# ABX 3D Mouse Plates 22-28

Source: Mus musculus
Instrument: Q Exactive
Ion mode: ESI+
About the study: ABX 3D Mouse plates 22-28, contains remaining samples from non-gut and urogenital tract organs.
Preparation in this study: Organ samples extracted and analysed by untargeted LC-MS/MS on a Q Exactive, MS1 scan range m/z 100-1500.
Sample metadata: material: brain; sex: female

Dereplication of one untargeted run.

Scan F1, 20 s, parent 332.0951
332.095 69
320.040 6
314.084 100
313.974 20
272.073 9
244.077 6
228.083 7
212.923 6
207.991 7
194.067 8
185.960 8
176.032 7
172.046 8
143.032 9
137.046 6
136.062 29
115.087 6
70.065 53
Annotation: The ion is C11H19NNaO9+.
Peak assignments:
  332.095 C11H19NNaO9+ (precursor)
  314.084 C11H17NNaO8+ (H2O lost)
  272.073 C9H15NNaO7+ (C2H4O2 lost)
  228.083 C8H15NNaO5+
  194.067 C6H12NO6+
  143.032 C4H8NaO4+
  70.065 C4H8N+
Possible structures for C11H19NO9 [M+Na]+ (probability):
  0.23 N-acetylneuraminate, CC(=O)NC1C(O)CC(O)(C(=O)O)OC1C(O)C(O)CO
  0.09 Aceneuramic acid, CC(=O)NC(C(O)CC(=O)C(=O)O)C(O)C(O)C(O)CO
  0.03 CC(=O)NC1CC(O)(C(=O)O)OC(C(O)C(O)CO)C1O
  0.65 not listed

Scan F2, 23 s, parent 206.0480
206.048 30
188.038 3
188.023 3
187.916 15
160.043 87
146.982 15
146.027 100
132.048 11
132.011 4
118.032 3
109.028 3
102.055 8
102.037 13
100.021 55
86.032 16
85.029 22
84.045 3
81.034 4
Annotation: Likely formula C7H11NO4S ([M+H]+, ion C7H12NO4S+). Class: Carboxylic acids and derivatives.
Peak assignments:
  206.048 C7H12NO4S+ (precursor)
  160.043 C6H10NO2S+ (CH2O2 lost)
  146.027 C5H8NO2S+ (C2H4O2 lost)
  132.048 C5H10NOS+ (C2H2O3 lost)
  132.011 C4H6NO2S+ (C3H6O2 lost)
  102.055 C4H8NO2+
  102.037 C4H8NS+
  100.021 C4H6NS+
  85.029 C4H5O2+
Possible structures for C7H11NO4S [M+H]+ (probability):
  0.13 COC(=O)C1CSCC(C(=O)O)N1 (in silico)
  0.05 2-methoxycarbonyl-1,3-thiazinane-4-carboxylic acid, COC(=O)C1NC(C(=O)O)CCS1
  0.82 not listed

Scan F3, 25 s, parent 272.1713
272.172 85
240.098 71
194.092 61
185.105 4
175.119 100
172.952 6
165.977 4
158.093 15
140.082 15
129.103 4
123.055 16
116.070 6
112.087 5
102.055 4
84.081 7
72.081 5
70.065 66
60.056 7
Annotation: Likely formula C11H21N5O3 ([M+H]+, ion C11H22N5O3+). Class: Carboxylic acids and derivatives.
Peak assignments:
  272.172 C11H22N5O3+ (precursor)
  194.092 C9H12N3O2+ (C2H10N2O lost)
  175.119 C6H15N4O2+ (C5H7NO lost)
  158.093 C6H12N3O2+
  140.082 C6H10N3O+
  129.103 C6H13N2O+
  123.055 C6H7N2O+
  116.070 C5H10NO2+
  112.087 C5H10N3+
  84.081 C5H10N+
  72.081 C4H10N+
  70.065 C4H8N+
Possible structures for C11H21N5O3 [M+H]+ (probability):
  0.06 Prolylarginine, N=C(N)NCCCC(NC(=O)C1CCCN1)C(=O)O
  0.05 NC(N)=NCCCC(N)C(=O)N1CCCC1C(=O)O
  0.89 not listed

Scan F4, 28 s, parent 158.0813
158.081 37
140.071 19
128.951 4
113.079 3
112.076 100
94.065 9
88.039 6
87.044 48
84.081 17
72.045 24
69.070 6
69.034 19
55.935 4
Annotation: The ion is C7H12NO3+.
Peak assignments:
  158.081 C7H12NO3+ (precursor)
  140.071 C7H10NO2+ (H2O lost)
  112.076 C6H10NO+ (CH2O2 lost)
  94.065 C6H8N+ (CH2O2 + H2O lost)
  88.039 C3H6NO2+ (C4H6O lost)
  87.044 C4H7O2+ (C3H5NO lost)
  84.081 C5H10N+ (C2H2O3 lost)
  72.045 C3H6NO+ (C4H6O2 lost)
  69.070 C5H9+ (C2H3NO3 lost)
  69.034 C4H5O+ (C3H7NO2 lost)

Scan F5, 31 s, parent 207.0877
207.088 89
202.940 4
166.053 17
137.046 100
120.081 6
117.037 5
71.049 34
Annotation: Likely formula C9H10N4O2 ([M+H]+, ion C9H11N4O2+). Class: Imidazopyrimidines.
Peak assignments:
  207.088 C9H11N4O2+ (precursor)
  137.046 C5H5N4O+ (C4H6O lost)
  120.081 C8H10N+ (CHN3O2 lost)
  71.049 C4H7O+
Possible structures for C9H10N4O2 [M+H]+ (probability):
  0.10 CC(=O)CCn1cnc2c(=O)[nH]cnc21 (in silico)
  0.07 CC(=O)CCn1cnc2nc[nH]c(=O)c21 (in silico)
  0.03 9-[(Z)-4-hydroxybut-2-enyl]-1H-purin-6-one, O=c1[nH]cnc2c1ncn2CC=CCO
  0.80 not listed

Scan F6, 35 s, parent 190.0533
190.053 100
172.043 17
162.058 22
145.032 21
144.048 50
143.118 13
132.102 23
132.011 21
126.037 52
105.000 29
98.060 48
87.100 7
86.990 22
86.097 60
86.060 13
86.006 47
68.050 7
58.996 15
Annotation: The ion is C7H12NO3S+. Class: Carboxylic acids and derivatives.
Peak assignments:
  190.053 C7H12NO3S+ (precursor)
  172.043 C7H10NO2S+ (H2O lost)
  162.058 C6H12NO2S+ (CO lost)
  145.032 C6H9O2S+ (CH3NO lost)
  144.048 C6H10NOS+ (CH2O2 lost)
  132.011 C4H6NO2S+ (C3H6O lost)
  126.037 C6H8NS+ (CH2O2 + H2O lost)
  105.000 C3H5O2S+ (C4H7NO lost)
  98.060 C5H8NO+ (C2H4O2S lost)
  86.990 C3H3OS+
  86.097 C5H12N+
  86.060 C4H8NO+
  86.006 C3H4NS+
  68.050 C4H6N+
  58.996 C2H3S+

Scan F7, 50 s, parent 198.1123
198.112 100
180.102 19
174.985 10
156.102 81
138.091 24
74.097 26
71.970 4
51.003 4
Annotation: The ion is C10H16NO3+.
Peak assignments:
  198.112 C10H16NO3+ (precursor)
  180.102 C10H14NO2+ (H2O lost)
  156.102 C8H14NO2+ (C2H2O lost)
  138.091 C8H12NO+ (C2H4O2 lost)
  74.097 C4H12N+

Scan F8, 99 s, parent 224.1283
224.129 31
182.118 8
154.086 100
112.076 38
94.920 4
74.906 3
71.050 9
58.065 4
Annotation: The ion is C12H18NO3+.
Peak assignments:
  224.129 C12H18NO3+ (precursor)
  182.118 C10H16NO2+ (C2H2O lost)
  154.086 C8H12NO2+ (C4H6O lost)
  112.076 C6H10NO+
  71.050 C4H7O+

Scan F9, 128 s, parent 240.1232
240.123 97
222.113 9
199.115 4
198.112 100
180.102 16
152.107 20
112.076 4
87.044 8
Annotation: Likely formula C12H17NO4 ([M+H]+, ion C12H18NO4+).
Peak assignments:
  240.123 C12H18NO4+ (precursor)
  222.113 C12H16NO3+ (H2O lost)
  198.112 C10H16NO3+ (C2H2O lost)
  180.102 C10H14NO2+ (C2H4O2 lost)
  152.107 C9H14NO+ (C3H4O3 lost)
  87.044 C4H7O2+

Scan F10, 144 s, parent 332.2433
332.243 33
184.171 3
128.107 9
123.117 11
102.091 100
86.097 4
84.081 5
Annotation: Formula only (level 4): ion C17H34NO5+; adduct uncertain.
Peak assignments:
  332.243 C17H34NO5+ (precursor)
  128.107 C7H14NO+
  123.117 C9H15+
  102.091 C5H12NO+
  84.081 C5H10N+

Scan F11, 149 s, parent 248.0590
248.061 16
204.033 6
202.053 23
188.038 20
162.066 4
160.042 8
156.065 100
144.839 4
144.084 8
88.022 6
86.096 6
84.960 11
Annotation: Formula C9H13NO5S ([M+H]+), rings plus double bonds: 4. No structure assigned.
Peak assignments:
  248.061 C9H14NO5S+ (precursor)
  204.033 C7H10NO4S+ (C2H4O lost)
  202.053 C8H12NO3S+ (CH2O2 lost)
  188.038 C7H10NO3S+ (C2H4O2 lost)
  160.042 C6H10NO2S+ (C3H4O3 lost)
  156.065 C7H10NO3+ (C2H4O2S lost)
  88.022 C3H6NS+
  86.096 C5H12N+

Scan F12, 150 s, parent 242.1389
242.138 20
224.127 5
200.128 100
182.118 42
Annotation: Likely formula C12H19NO4 ([M+H]+, ion C12H20NO4+).
Peak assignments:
  242.138 C12H20NO4+ (precursor)
  224.127 C12H18NO3+ (H2O lost)
  200.128 C10H18NO3+ (C2H2O lost)
  182.118 C10H16NO2+ (C2H4O2 lost)
Possible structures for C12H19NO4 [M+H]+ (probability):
  0.05 CC(=O)OCC1OC2OC(C)=NC2C(C)C1C
  0.04 CC(=O)N1CCCC2CCC(C(=O)O)C(O)C21
  0.03 2-(1-acetylpiperidin-4-yl)oxolane-3-carboxylic acid, CC(=O)N1CCC(C2OCCC2C(=O)O)CC1
  0.88 not listed

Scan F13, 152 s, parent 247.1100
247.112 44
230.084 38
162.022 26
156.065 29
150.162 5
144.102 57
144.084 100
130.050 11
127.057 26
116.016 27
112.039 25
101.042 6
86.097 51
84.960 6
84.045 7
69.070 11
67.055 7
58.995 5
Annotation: Likely formula C10H18N2O3S ([M+H]+, ion C10H19N2O3S+). Class: Carboxylic acids and derivatives.
Peak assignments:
  247.112 C10H19N2O3S+ (precursor)
  230.084 C10H16NO3S+ (NH3 lost)
  162.022 C5H8NO3S+ (C5H11N lost)
  156.065 C7H10NO3+ (C3H9NS lost)
  144.102 C7H14NO2+
  144.084 C7H14NS+
  130.050 C5H8NO3+
  127.057 C7H11S+
  116.016 C4H6NOS+
  112.039 C5H6NO2+
  101.042 C5H9S+
  86.097 C5H12N+
  84.045 C4H6NO+
  69.070 C5H9+
  67.055 C5H7+
  58.995 C2H3S+
Possible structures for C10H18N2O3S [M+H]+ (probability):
  0.41 CC(C)CC1NC(C(=O)NCC(=O)O)CS1
  0.03 CCCCC1NC(C(=O)NCC(=O)O)CS1 (in silico)
  0.56 not listed

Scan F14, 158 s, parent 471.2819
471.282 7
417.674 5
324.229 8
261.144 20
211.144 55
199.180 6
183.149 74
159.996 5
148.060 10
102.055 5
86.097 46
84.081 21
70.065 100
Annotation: Likely formula C22H38N4O7 ([M+H]+, ion C22H39N4O7+).
Peak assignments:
  471.282 C22H39N4O7+ (precursor)
  324.229 C17H30N3O3+
  261.144 C11H21N2O5+
  211.144 C11H19N2O2+
  199.180 C11H23N2O+
  183.149 C10H19N2O+
  148.060 C5H10NO4+
  102.055 C4H8NO2+
  86.097 C5H12N+
  84.081 C5H10N+
  70.065 C4H8N+

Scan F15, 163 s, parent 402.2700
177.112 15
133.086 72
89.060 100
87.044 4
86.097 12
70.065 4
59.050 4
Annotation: Likely formula C17H36O9 ([M+NH4]+, ion C17H40NO9+). Class: Organooxygen compounds.
Peak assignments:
  177.112 C8H17O4+
  133.086 C6H13O3+
  89.060 C4H9O2+
Possible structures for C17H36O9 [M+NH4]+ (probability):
  0.23 COCCOCCOCCOCCOCCOCCOCCOCCO
  0.06 OCCOCCOCCOCCCOCCOCCOCCOCCO (in silico)
  0.03 OCCOCCOCCCOCCOCCOCCOCCOCCO (in silico)
  0.68 not listed

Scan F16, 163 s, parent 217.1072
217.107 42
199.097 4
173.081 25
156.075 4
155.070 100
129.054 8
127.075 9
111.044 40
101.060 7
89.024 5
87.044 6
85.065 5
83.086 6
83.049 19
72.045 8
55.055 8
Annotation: The ion is C10H17O5+.
Peak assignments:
  217.107 C10H17O5+ (precursor)
  199.097 C10H15O4+ (H2O lost)
  173.081 C8H13O4+ (C2H4O lost)
  155.070 C8H11O3+ (C2H6O2 lost)
  129.054 C6H9O3+ (C4H8O2 lost)
  127.075 C7H11O2+ (C3H6O3 lost)
  111.044 C6H7O2+
  101.060 C5H9O2+
  89.024 C3H5O3+
  87.044 C4H7O2+
  85.065 C5H9O+
  83.086 C6H11+
  83.049 C5H7O+
  55.055 C4H7+

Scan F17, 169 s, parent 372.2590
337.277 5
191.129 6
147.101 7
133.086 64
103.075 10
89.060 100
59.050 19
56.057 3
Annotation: Likely formula C16H34O8 ([M+NH4]+, ion C16H38NO8+). Class: Organooxygen compounds.
Peak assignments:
  191.129 C9H19O4+
  147.101 C7H15O3+
  133.086 C6H13O3+
  103.075 C5H11O2+
  89.060 C4H9O2+
  59.050 C3H7O+
Possible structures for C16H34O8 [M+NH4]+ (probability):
  0.08 COCCOCCOCCOCCOCCOCCOCCOC
  0.06 CC(O)COC(C)COCCOCCOCCOCCOCCO (in silico)
  0.04 OCCCOCCOCCOCCOCCOCCOCCCO
  0.82 not listed

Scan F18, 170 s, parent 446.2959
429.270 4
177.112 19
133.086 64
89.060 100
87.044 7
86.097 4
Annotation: Likely formula C19H40O10 ([M+NH4]+, ion C19H44NO10+). Class: Organooxygen compounds.
Peak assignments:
  429.270 C19H41O10+ (NH3 lost)
  177.112 C8H17O4+
  133.086 C6H13O3+
  89.060 C4H9O2+
  87.044 C4H7O2+
Possible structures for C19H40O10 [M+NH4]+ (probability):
  0.30 nonaethylene glycol monomethyl ether, COCCOCCOCCOCCOCCOCCOCCOCCOCCO
  0.03 OCCOCCOCCCOCCOCCOCCOCCOCCOCCO (in silico)
  0.67 not listed

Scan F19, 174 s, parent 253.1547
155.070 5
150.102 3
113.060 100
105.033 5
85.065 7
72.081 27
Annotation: Ion formula probably C13H21N2O3+.
Peak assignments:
  155.070 C8H11O3+ (C5H10N2 lost)
  113.060 C6H9O2+
  105.033 C7H5O+
  85.065 C5H9O+
  72.081 C4H10N+

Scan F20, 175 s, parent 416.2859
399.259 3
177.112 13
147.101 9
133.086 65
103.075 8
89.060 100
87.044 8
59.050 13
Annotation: Likely formula C18H38O9 ([M+NH4]+, ion C18H42NO9+). Class: Organooxygen compounds.
Peak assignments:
  177.112 C8H17O4+
  147.101 C7H15O3+
  133.086 C6H13O3+
  103.075 C5H11O2+
  89.060 C4H9O2+
  87.044 C4H7O2+
  59.050 C3H7O+
Possible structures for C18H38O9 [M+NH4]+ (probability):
  0.13 CC(O)COC(C)COCCOCCOCCOCCOCCOCCO (in silico)
  0.05 COCCOCCOCCOCCOCCOCCOCCOCCCO
  0.05 COCCOCCOCCOCCOCCOCCOCCOCCOC
  0.03 CC(CO)OCC(C)OCCOCCOCCOCCOCCOCCO (in silico)
  0.74 not listed

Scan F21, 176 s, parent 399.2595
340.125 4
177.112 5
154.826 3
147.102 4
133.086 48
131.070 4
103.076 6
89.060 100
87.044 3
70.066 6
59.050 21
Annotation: Likely formula C18H38O9 ([M+H]+, ion C18H39O9+). Class: Organooxygen compounds.
Peak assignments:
  177.112 C8H17O4+
  133.086 C6H13O3+
  131.070 C6H11O3+
  103.076 C5H11O2+
  89.060 C4H9O2+
  59.050 C3H7O+

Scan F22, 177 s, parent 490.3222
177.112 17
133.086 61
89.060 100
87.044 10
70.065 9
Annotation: Likely formula C21H44O11 ([M+NH4]+, ion C21H48NO11+). Class: Organooxygen compounds.
Peak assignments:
  177.112 C8H17O4+
  133.086 C6H13O3+
  89.060 C4H9O2+
  87.044 C4H7O2+
Possible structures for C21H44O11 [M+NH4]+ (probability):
  0.30 COCCOCCOCCOCCOCCOCCOCCOCCOCCOCCO
  0.03 OCCOCCOCCOCCOCCCOCCOCCOCCOCCOCCO (in silico)
  0.03 CC(O)COCCOCCOCCOCCOCCOCCOCCOCCOCCO
  0.64 not listed

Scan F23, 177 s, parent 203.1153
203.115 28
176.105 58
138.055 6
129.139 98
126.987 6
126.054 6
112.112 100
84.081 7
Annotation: The ion is C10H16N2NaO+. Another ion of the same compound would help confirm this.
Peak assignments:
  203.115 C10H16N2NaO+ (precursor)
  176.105 C9H15NNaO+ (HCN lost)
  112.112 C7H14N+ (C3H2NNaO lost)
  84.081 C5H10N+

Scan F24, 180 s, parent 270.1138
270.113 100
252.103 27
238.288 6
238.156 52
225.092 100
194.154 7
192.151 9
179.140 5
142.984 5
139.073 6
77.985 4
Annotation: Likely formula C11H21NO3S ([M+Na]+, ion C11H21NNaO3S+). Class: Carboxylic acids and derivatives. Another ion of the same compound would help confirm this.
Peak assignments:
  270.113 C11H21NNaO3S+ (precursor)
  252.103 C11H19NNaO2S+ (H2O lost)
  225.092 C10H18NaO2S+ (CH3NO lost)
  179.140 C10H20NaO+ (CHNO2S lost)
  139.073 C6H12NaO2+

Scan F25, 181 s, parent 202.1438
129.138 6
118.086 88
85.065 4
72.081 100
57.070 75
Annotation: Likely formula C10H19NO3 ([M+H]+, ion C10H20NO3+).
Peak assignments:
  118.086 C5H12NO2+ (C5H8O lost)
  72.081 C4H10N+
  57.070 C4H9+
Possible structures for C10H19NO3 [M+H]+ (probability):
  0.07 3-methyl-2-(2-methylbutanoylamino)butanoic acid, CCC(C)C(=O)NC(C(=O)O)C(C)C (in silico)
  0.04 CC(C)CC(=O)NC(C(=O)O)C(C)C
  0.89 not listed

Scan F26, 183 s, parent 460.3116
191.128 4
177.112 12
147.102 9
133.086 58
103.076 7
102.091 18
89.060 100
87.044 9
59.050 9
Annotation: Likely formula C20H42O10 ([M+NH4]+, ion C20H46NO10+).
Peak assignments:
  191.128 C9H19O4+
  177.112 C8H17O4+
  147.102 C7H15O3+
  133.086 C6H13O3+
  103.076 C5H11O2+
  89.060 C4H9O2+
  87.044 C4H7O2+
  59.050 C3H7O+
Possible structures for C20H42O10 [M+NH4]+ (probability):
  0.09 CC(O)COC(C)COCCOCCOCCOCCOCCOCCOCCO (in silico)
  0.06 CC(CO)OCC(C)OCCOCCOCCOCCOCCOCCOCCO (in silico)
  0.85 not listed

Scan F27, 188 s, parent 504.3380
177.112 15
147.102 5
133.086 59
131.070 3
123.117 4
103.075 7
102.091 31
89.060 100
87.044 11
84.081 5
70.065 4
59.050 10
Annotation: The ion is C22H50NO11+. Class: Organooxygen compounds.
Peak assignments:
  177.112 C8H17O4+
  147.102 C7H15O3+
  133.086 C6H13O3+
  123.117 C9H15+
  103.075 C5H11O2+
  89.060 C4H9O2+
  87.044 C4H7O2+
  59.050 C3H7O+

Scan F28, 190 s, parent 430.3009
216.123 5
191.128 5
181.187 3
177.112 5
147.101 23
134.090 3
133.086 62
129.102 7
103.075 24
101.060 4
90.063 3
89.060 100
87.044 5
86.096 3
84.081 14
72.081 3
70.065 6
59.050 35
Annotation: Likely formula C19H40O9 ([M+NH4]+, ion C19H44NO9+). Class: Organooxygen compounds.
Peak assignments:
  216.123 C10H18NO4+
  191.128 C9H19O4+
  177.112 C8H17O4+
  147.101 C7H15O3+
  133.086 C6H13O3+
  103.075 C5H11O2+
  101.060 C5H9O2+
  89.060 C4H9O2+
  87.044 C4H7O2+
  59.050 C3H7O+

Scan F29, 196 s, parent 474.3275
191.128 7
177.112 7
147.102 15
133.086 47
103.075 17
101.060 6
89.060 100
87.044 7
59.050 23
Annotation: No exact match. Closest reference: undecaethylene glycol, OCCOCCOCCOCCOCCOCCOCCOCCOCCOCCOCCO ([M+NH4]+ 520.3328), shifted by -46.0055 (-CH2O2). 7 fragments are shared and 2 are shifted. So [M+NH4]+ of C21H44O10. The formula is firmer than the structure.
Peak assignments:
  177.112 C8H17O4+
  133.086 C6H13O3+
  89.060 C4H9O2+
  87.044 C4H7O2+
